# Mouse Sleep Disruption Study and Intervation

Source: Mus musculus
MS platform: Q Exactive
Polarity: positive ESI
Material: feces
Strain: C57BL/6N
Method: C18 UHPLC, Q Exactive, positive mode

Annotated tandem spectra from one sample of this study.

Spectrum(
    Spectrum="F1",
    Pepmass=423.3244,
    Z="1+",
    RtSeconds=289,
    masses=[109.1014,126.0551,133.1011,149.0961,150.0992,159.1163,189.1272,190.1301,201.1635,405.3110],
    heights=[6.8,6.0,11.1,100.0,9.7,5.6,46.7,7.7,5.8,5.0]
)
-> Ion formula C29H43O2+; adduct and structure open. Likely class: Prenol lipids. Estimated probability 0.99.
Peak formulas, by exact mass: 201.1635 = C15H21+; 189.1272 = C13H17O+; 159.1163 = C12H15+; 149.0961 = C10H13O+; 133.1011 = C10H13+; 109.1014 = C8H13+

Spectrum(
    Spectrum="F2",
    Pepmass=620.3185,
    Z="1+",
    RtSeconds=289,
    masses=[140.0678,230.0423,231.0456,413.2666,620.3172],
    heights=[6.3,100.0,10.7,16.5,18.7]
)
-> No annotation.

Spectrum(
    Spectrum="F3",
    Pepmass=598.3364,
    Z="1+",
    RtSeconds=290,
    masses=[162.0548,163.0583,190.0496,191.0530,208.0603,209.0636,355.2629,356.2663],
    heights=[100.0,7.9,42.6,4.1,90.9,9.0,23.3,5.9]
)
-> Not annotated.

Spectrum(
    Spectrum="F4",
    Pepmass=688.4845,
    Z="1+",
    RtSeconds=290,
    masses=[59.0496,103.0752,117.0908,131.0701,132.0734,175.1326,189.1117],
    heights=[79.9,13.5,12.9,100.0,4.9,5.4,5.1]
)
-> Ion C33H70NO13+, likely [M+NH4]+ of C33H66O13; structure open. Likely class: Organooxygen compounds. Estimated probability 0.96.
Possible structures for C33H66O13 [M+NH4]+ (probability): CC(O)COC(C)COC(C)COC(C)COC(C)COC(C)COC(C)COC(C)COC(C)COC(C)COC(C)C(=O)O (in silico), p=10%; CC(O)COC(C)COC(C)COC(C)COC(C)COC(C)COC(C)COC(C)COC(C)COC(C)COCCC(=O)O, p=8%; not listed, p=82%
Peak formulas, by exact mass: 189.1117 = C9H17O4+; 175.1326 = C9H19O3+; 131.0701 = C6H11O3+; 117.0908 = C6H13O2+; 103.0752 = C5H11O2+; 59.0496 = C3H7O+

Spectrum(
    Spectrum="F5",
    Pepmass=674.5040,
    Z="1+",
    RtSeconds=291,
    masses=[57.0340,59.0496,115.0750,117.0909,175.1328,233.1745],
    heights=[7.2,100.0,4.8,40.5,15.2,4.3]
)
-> [M+NH4]+ of C33H68O12: PPG (11), CC(O)COC(C)COC(C)COC(C)COC(C)COC(C)COC(C)COC(C)COC(C)COC(C)COC(C)CO. Likely class: Organooxygen compounds. Estimated probability 0.94.
Possible structures for C33H68O12 [M+NH4]+ (probability): PPG (11), CC(O)COC(C)COC(C)COC(C)COC(C)COC(C)COC(C)COC(C)COC(C)COC(C)COC(C)CO, p=94%; not listed, p=6%
Peak formulas, by exact mass: 233.1745 = C12H25O4+; 175.1328 = C9H19O3+; 117.0909 = C6H13O2+; 115.0750 = C6H11O2+; 59.0496 = C3H7O+; 57.0340 = C3H5O+

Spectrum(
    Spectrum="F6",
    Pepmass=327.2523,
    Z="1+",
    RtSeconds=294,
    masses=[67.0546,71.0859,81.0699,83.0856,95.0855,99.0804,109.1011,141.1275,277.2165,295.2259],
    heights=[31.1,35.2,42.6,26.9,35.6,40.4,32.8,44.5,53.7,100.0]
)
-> Ion C19H35O4+, likely [M+H]+ of C19H34O4; structure open. Estimated probability 0.98.
Possible structures for C19H34O4 [M+H]+ (probability): CCCCCC(=O)CCCC(=O)CCCCCCCC(=O)OC (in silico), p=12%; not listed, p=88%
Peak formulas, by exact mass: 295.2259 = C18H31O3+ loss of CH4O; 277.2165 = C18H29O2+ loss of CH6O2; 141.1275 = C9H17O+ loss of C10H18O3; 109.1011 = C8H13+; 99.0804 = C6H11O+; 95.0855 = C7H11+; 83.0856 = C6H11+; 81.0699 = C6H9+; 71.0859 = C5H11+; 67.0546 = C5H7+

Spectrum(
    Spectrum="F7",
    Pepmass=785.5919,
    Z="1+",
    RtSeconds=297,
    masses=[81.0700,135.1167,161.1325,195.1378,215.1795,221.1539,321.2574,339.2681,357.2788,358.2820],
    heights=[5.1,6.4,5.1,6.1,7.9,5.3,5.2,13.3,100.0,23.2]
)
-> Ion formula C48H81O8+; adduct and structure open. Likely class: Steroids and steroid derivatives. Estimated probability 1.00.
Possible structures for C24H40O4 [2M+H]+ (probability): Hyodeoxycholic acid, CC(CCC(=O)O)C1CCC2C3CC(O)C4CC(O)CCC4(C)C3CCC12C, p=30%; ChenoDeoxyCholic acid, CC(CCC(=O)O)C1CCC2C3C(O)CC4CC(O)CCC4(C)C3CCC12C, p=12%; CC(CCC(=O)O)C1CCC2C3CCC4CC(O)CCC4(C)C3C(O)CC12C, p=4%; not listed, p=54%
Peak formulas, by exact mass: 357.2788 = C24H37O2+; 339.2681 = C24H35O+; 321.2574 = C24H33+; 221.1539 = C14H21O2+; 215.1795 = C16H23+; 195.1378 = C12H19O2+; 161.1325 = C12H17+; 135.1167 = C10H15+; 81.0700 = C6H9+

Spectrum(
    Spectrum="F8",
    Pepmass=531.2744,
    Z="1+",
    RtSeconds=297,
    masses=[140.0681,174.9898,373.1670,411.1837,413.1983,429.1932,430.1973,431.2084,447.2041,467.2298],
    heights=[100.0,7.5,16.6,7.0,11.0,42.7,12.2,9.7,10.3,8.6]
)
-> Not annotated.

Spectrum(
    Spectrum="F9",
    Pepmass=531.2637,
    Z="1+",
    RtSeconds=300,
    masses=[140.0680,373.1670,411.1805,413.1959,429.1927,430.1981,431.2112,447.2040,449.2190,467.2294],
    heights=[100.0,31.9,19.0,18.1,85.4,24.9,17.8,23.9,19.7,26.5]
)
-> Not annotated.

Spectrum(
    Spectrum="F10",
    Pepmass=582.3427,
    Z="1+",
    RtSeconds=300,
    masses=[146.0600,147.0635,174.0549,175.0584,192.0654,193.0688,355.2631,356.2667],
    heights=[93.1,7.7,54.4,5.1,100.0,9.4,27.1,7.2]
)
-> Ion C34H48NO7+, likely [M+H]+ of C34H47NO7; structure open. Likely class: Steroids and steroid derivatives. Estimated probability 0.96.
Possible structures for C34H47NO7 [M+H]+ (probability): CC(CCC(=O)O)C1CCC2C3C(O)CC4CC(OC(=O)CC5C(=O)Nc6ccccc65)CCC4(C)C3CC(O)C12C (in silico), p=17%; not listed, p=83%
Peak formulas, by exact mass: 355.2631 = C24H35O2+; 192.0654 = C10H10NO3+; 174.0549 = C10H8NO2+; 146.0600 = C9H8NO+

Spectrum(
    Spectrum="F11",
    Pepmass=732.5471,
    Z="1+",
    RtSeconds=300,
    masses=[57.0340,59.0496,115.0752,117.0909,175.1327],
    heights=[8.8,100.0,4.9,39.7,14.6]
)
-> [M+NH4]+ of C36H74O13: PPG (12), CC(O)COC(C)COC(C)COC(C)COC(C)COC(C)COC(C)COC(C)COC(C)COC(C)COC(C)COC(C)CO. Estimated probability 0.95.
Possible structures for C36H74O13 [M+NH4]+ (probability): PPG (12), CC(O)COC(C)COC(C)COC(C)COC(C)COC(C)COC(C)COC(C)COC(C)COC(C)COC(C)COC(C)CO, p=95%; not listed, p=5%
Peak formulas, by exact mass: 175.1327 = C9H19O3+; 117.0909 = C6H13O2+; 115.0752 = C6H11O2+; 59.0496 = C3H7O+; 57.0340 = C3H5O+

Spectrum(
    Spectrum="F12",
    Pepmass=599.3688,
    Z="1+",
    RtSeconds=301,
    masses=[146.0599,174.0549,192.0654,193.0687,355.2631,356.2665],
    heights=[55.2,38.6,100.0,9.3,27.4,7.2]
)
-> Ion C34H51N2O7+, likely [M+NH4]+ of C34H47NO7; structure open. Estimated probability 0.98.
Possible structures for C34H47NO7 [M+NH4]+ (probability): CC(CCC(=O)O)C1CCC2C3C(O)CC4CC(OC(=O)CC5C(=O)Nc6ccccc65)CCC4(C)C3CC(O)C12C (in silico), p=15%; not listed, p=85%
Peak formulas, by exact mass: 355.2631 = C24H35O2+; 192.0654 = C10H10NO3+; 174.0549 = C10H8NO2+; 146.0599 = C9H8NO+

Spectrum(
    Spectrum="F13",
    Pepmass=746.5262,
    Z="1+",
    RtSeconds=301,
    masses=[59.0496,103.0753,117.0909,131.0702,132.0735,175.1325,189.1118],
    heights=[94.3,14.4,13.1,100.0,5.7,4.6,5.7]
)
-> Ion C36H76NO14+, likely [M+NH4]+ of C36H72O14; structure open. Likely class: Organooxygen compounds. Estimated probability 0.94.
Possible structures for C36H72O14 [M+NH4]+ (probability): CC(O)COC(C)COC(C)COC(C)COC(C)COC(C)COC(C)COC(C)COC(C)COC(C)COC(C)COCCC(=O)O, p=16%; not listed, p=84%
Peak formulas, by exact mass: 189.1118 = C9H17O4+; 175.1325 = C9H19O3+; 131.0702 = C6H11O3+; 117.0909 = C6H13O2+; 103.0753 = C5H11O2+; 59.0496 = C3H7O+

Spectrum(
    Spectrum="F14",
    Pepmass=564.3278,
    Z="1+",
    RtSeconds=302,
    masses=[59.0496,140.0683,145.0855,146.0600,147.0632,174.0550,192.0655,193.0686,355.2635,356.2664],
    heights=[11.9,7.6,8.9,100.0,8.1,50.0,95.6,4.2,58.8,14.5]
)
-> Ion C34H46NO6+, likely [M+H]+ of C34H45NO6; structure open. Likely class: Steroids and steroid derivatives. Estimated probability 0.91.
Possible structures for C34H45NO6 [M+H]+ (probability): CC(CCC(=O)O)C1CCC2C3C(=O)CC4CC(OC(=O)CC5C(=O)Nc6ccccc65)CCC4(C)C3CCC12C (in silico), p=14%; CC(CCC(=O)O)C1CCC2C3CCC4CC(OC(=O)CC5C(=O)Nc6ccccc65)CCC4(C)C3CC(=O)C12C (in silico), p=5%; not listed, p=81%
Peak formulas, by exact mass: 355.2635 = C24H35O2+; 192.0655 = C10H10NO3+; 174.0550 = C10H8NO2+; 146.0600 = C9H8NO+; 145.0855 = C7H13O3+; 59.0496 = C3H7O+

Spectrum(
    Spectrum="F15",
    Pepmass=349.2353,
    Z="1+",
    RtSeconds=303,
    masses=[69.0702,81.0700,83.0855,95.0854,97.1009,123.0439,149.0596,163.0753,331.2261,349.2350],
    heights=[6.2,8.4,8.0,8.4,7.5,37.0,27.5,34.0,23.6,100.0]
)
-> Ion formula C21H33O4+; adduct and structure open. Estimated probability 0.99.
Peak formulas, by exact mass: 349.2350 = precursor; 331.2261 = C21H31O3+ loss of H2O; 163.0753 = C10H11O2+ loss of C11H22O2; 149.0596 = C9H9O2+; 123.0439 = C7H7O2+; 97.1009 = C7H13+; 95.0854 = C7H11+; 83.0855 = C6H11+; 81.0700 = C6H9+; 69.0702 = C5H9+

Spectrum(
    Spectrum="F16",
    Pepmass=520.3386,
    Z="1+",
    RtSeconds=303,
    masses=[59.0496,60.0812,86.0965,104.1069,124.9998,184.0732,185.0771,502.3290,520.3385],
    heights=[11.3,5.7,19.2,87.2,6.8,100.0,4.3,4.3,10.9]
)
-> lysophosphatidylcholine; LPC 18:2; C26H50NO7P; [M+H]+.
Peak formulas, by exact mass: 520.3385 = precursor; 502.3290 = C26H49NO6P+ loss of H2O; 184.0732 = C5H15NO4P+; 124.9998 = C2H6O4P+; 104.1069 = C5H14NO+; 86.0965 = C5H12N+; 60.0812 = C3H10N+; 59.0496 = C3H7O+

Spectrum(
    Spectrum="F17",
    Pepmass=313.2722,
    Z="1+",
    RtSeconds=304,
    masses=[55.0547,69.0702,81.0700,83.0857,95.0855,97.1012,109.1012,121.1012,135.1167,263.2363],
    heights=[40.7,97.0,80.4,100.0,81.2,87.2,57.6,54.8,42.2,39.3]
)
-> Ion formula C19H37O3+; adduct and structure open. Likely class: Fatty Acyls. Estimated probability 1.00.
Peak formulas, by exact mass: 263.2363 = C18H31O+ loss of CH6O2; 135.1167 = C10H15+ loss of C9H22O3; 121.1012 = C9H13+ loss of C10H24O3; 109.1012 = C8H13+; 97.1012 = C7H13+; 95.0855 = C7H11+; 83.0857 = C6H11+; 81.0700 = C6H9+; 69.0702 = C5H9+; 55.0547 = C4H7+

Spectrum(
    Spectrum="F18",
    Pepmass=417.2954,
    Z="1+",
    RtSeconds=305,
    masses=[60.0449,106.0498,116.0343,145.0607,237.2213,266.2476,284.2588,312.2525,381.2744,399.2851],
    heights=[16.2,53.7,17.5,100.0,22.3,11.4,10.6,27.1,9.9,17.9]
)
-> Ion C21H41N2O6+, likely [M+H]+ of C21H40N2O6; structure open. Estimated probability 1.00.
Possible structures for C21H40N2O6 [M+H]+ (probability): CCCCCCCCCCCCCC(O)CC(=O)NCC(=O)NC(CO)C(=O)O (in silico), p=15%; CC(C)CCCCCCCCCCC(O)CC(=O)NCC(=O)NC(CO)C(=O)O (in silico), p=6%; not listed, p=79%
Peak formulas, by exact mass: 399.2851 = C21H39N2O5+ loss of H2O; 381.2744 = C21H37N2O4+ loss of 2 H2O; 312.2525 = C18H34NO3+ loss of C3H7NO3; 284.2588 = C17H34NO2+ loss of C4H7NO4; 266.2476 = C17H32NO+ loss of C4H9NO5; 237.2213 = C16H29O+ loss of C5H12N2O5; 145.0607 = C5H9N2O3+; 116.0343 = C4H6NO3+; 106.0498 = C3H8NO3+; 60.0449 = C2H6NO+

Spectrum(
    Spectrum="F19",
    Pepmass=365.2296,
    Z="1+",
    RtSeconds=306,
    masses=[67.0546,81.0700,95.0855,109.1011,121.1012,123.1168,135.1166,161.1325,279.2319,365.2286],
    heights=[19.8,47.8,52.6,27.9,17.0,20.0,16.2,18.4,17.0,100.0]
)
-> Ion formula C19H34NaO5+; adduct and structure open. Another ion of the same compound would help confirm this. Estimated probability 0.94.
Peak formulas, by exact mass: 365.2286 = precursor; 279.2319 = C18H31O2+ loss of CH3NaO3; 161.1325 = C12H17+; 135.1166 = C10H15+; 123.1168 = C9H15+; 121.1012 = C9H13+; 109.1011 = C8H13+; 95.0855 = C7H11+; 81.0700 = C6H9+; 67.0546 = C5H7+

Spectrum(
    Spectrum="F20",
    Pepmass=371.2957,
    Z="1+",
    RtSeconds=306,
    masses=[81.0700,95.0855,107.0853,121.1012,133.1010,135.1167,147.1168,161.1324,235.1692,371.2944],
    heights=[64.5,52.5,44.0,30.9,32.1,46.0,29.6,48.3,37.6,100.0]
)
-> Ion formula C25H39O2+; adduct and structure open. Likely class: Steroids and steroid derivatives. Estimated probability 1.00.
Peak formulas, by exact mass: 371.2944 = precursor; 235.1692 = C15H23O2+ loss of C10H16; 161.1324 = C12H17+; 147.1168 = C11H15+; 135.1167 = C10H15+; 133.1010 = C10H13+; 121.1012 = C9H13+; 107.0853 = C8H11+; 95.0855 = C7H11+; 81.0700 = C6H9+

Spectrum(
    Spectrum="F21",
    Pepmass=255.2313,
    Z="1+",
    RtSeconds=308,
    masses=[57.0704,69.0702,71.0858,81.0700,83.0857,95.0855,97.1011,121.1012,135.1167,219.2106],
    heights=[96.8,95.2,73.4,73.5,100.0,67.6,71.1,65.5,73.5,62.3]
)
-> Ion formula C16H31O2+; adduct and structure open. Likely class: Fatty Acyls. Estimated probability 1.00.
Peak formulas, by exact mass: 219.2106 = C16H27+ loss of 2 H2O; 135.1167 = C10H15+ loss of C6H16O2; 121.1012 = C9H13+ loss of C7H18O2; 97.1011 = C7H13+ loss of C9H18O2; 95.0855 = C7H11+ loss of C9H20O2; 83.0857 = C6H11+ loss of C10H20O2; 81.0700 = C6H9+ loss of C10H22O2; 71.0858 = C5H11+ loss of C11H20O2; 69.0702 = C5H9+ loss of C11H22O2; 57.0704 = C4H9+ loss of C12H22O2

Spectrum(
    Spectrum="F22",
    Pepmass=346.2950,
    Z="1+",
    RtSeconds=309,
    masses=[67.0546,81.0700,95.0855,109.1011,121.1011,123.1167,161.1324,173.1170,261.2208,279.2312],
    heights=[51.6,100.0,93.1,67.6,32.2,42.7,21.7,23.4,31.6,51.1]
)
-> Ion C19H40NO4+, likely [M+NH4]+ of C19H36O4; structure open. Estimated probability 0.94.
Peak formulas, by exact mass: 279.2312 = C18H31O2+ loss of CH9NO2; 261.2208 = C18H29O+ loss of CH11NO3; 173.1170 = C9H17O3+ loss of C10H23NO; 161.1324 = C12H17+ loss of C7H23NO4; 123.1167 = C9H15+; 121.1011 = C9H13+; 109.1011 = C8H13+; 95.0855 = C7H11+; 81.0700 = C6H9+; 67.0546 = C5H7+

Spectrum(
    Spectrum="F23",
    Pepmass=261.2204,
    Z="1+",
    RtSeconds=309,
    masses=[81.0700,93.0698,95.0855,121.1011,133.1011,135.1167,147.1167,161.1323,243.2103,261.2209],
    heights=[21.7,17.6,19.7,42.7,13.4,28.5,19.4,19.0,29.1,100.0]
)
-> Best ion formula, uncertain: C18H29O+. Another ion of the same compound would help confirm this. Estimated probability 0.83.
Peak formulas, by exact mass: 261.2209 = precursor; 243.2103 = C18H27+ loss of H2O; 161.1323 = C12H17+ loss of C6H12O; 147.1167 = C11H15+ loss of C7H14O; 135.1167 = C10H15+ loss of C8H14O; 133.1011 = C10H13+ loss of C8H16O; 121.1011 = C9H13+ loss of C9H16O; 95.0855 = C7H11+ loss of C11H18O; 93.0698 = C7H9+ loss of C11H20O; 81.0700 = C6H9+ loss of C12H20O

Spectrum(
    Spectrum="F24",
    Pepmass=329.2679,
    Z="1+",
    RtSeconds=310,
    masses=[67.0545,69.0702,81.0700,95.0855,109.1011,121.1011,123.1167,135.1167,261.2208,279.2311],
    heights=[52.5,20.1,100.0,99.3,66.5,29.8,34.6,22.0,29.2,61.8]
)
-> Ion C19H37O4+, likely [M+H]+ of C19H36O4; structure open. Estimated probability 0.86.
Peak formulas, by exact mass: 279.2311 = C18H31O2+ loss of CH6O2; 261.2208 = C18H29O+ loss of CH8O3; 135.1167 = C10H15+ loss of C9H22O4; 123.1167 = C9H15+; 121.1011 = C9H13+; 109.1011 = C8H13+; 95.0855 = C7H11+; 81.0700 = C6H9+; 69.0702 = C5H9+; 67.0545 = C5H7+

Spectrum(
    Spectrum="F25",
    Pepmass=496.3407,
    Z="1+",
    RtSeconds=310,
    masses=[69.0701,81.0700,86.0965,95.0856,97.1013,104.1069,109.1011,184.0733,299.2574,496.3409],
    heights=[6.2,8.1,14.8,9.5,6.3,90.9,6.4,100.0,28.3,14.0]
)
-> Lipid: LPC 16:0 (C24H50NO7P, [M+H]+). Branching and the place of the chain on the backbone are not determined.
Peak formulas, by exact mass: 496.3409 = precursor; 299.2574 = C18H35O3+ loss of C6H16NO4P; 184.0733 = C5H15NO4P+; 109.1011 = C8H13+; 104.1069 = C5H14NO+; 97.1013 = C7H13+; 95.0856 = C7H11+; 86.0965 = C5H12N+; 81.0700 = C6H9+; 69.0701 = C5H9+

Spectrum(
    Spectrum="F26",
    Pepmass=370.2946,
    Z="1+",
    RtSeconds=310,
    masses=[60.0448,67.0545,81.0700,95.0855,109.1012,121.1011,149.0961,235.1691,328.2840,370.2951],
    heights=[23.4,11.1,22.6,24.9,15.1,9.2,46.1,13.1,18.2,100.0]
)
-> Ion formula C21H40NO4+; adduct and structure open. Estimated probability 0.93.
Peak formulas, by exact mass: 370.2951 = precursor; 328.2840 = C19H38NO3+ loss of C2H2O; 149.0961 = C10H13O+; 121.1011 = C9H13+; 109.1012 = C8H13+; 95.0855 = C7H11+; 81.0700 = C6H9+; 67.0545 = C5H7+; 60.0448 = C2H6NO+
